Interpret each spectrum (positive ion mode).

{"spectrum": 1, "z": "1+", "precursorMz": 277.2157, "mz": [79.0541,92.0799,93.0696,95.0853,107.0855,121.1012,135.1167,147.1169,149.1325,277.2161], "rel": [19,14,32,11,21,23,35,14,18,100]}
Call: Composition C18H29O2+; not identified further. Estimated probability 1.00. tR 14.4 min.
Peak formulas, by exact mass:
  277.2161 = C18H29O2+ precursor
  149.1325 = C11H17+
  147.1169 = C11H15+
  135.1167 = C10H15+
  121.1012 = C9H13+
  107.0855 = C8H11+
  95.0853 = C7H11+
  93.0696 = C7H9+
  79.0541 = C6H7+

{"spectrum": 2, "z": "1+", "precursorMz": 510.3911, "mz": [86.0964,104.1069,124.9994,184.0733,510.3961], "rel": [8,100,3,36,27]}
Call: Lipid LPC O-18:0 (C26H56NO6P, [M+H]+), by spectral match. The spectrum gives chain length, not branching or attachment site. tR 14.4 min.
Peak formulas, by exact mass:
  510.3961 = C26H57NO6P+ precursor
  184.0733 = C5H15NO4P+
  124.9994 = C2H6O4P+
  104.1069 = C5H14NO+
  86.0964 = C5H12N+

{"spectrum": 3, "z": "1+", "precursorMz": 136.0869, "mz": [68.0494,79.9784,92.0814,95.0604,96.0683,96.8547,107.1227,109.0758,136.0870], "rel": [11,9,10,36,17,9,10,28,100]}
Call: Composition C7H10N3+; not identified further. Estimated probability 1.00. tR 14.4 min.
Peak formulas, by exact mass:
  136.0870 = C7H10N3+ precursor
  109.0758 = C6H9N2+
  95.0604 = C5H7N2+
  68.0494 = C4H6N+

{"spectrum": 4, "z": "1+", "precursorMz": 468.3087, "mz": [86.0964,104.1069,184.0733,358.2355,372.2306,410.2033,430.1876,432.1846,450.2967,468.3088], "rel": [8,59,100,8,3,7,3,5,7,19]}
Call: lysophosphatidylcholine; LPC 14:0; C22H46NO7P; [M+H]+. tR 14.4 min.
Peak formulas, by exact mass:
  468.3088 = C22H47NO7P+ precursor
  450.2967 = C22H45NO6P+
  358.2355 = C15H37NO6P+
  184.0733 = C5H15NO4P+
  104.1069 = C5H14NO+
  86.0964 = C5H12N+

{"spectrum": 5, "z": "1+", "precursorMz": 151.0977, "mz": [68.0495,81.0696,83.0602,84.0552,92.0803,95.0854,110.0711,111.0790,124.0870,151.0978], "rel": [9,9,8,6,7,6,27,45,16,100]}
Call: Composition C7H11N4+; not identified further. Estimated probability 1.00. tR 14.5 min.
Peak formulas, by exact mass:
  151.0978 = C7H11N4+ precursor
  124.0870 = C6H10N3+
  110.0711 = C5H8N3+
  84.0552 = C3H6N3+
  83.0602 = C4H7N2+
  68.0495 = C4H6N+

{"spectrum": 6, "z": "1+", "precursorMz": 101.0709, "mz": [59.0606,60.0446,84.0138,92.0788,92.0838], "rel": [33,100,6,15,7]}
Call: Composition C4H9N2O+; not identified further. Estimated probability 0.99. tR 14.6 min.
Peak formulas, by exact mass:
  60.0446 = C2H6NO+
  59.0606 = C2H7N2+

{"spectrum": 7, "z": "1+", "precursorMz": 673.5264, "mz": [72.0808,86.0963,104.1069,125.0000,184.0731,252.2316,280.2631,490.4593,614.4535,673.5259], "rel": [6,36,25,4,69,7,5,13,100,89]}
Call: [M+H]+ of SM 32:2;O2, C37H73N2O6P. Estimated probability 0.92. tR 14.6 min.
Peak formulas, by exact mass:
  673.5259 = C37H74N2O6P+ precursor
  614.4535 = C34H65NO6P+
  280.2631 = C18H34NO+
  252.2316 = C16H30NO+
  184.0731 = C5H15NO4P+
  104.1069 = C5H14NO+
  86.0963 = C5H12N+
  72.0808 = C4H10N+

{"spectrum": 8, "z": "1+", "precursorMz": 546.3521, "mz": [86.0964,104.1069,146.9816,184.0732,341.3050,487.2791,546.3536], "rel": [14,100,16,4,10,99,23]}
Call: LPC 18:0, C26H54NO7P, [M+Na]+ (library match). tR 14.6 min.
Peak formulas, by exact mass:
  546.3536 = C26H54NNaO7P+ precursor
  487.2791 = C23H45NaO7P+
  341.3050 = C21H41O3+
  146.9816 = C2H5NaO4P+
  104.1069 = C5H14NO+
  86.0964 = C5H12N+

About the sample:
Sample origin: Homo sapiens
Material: serum
Method: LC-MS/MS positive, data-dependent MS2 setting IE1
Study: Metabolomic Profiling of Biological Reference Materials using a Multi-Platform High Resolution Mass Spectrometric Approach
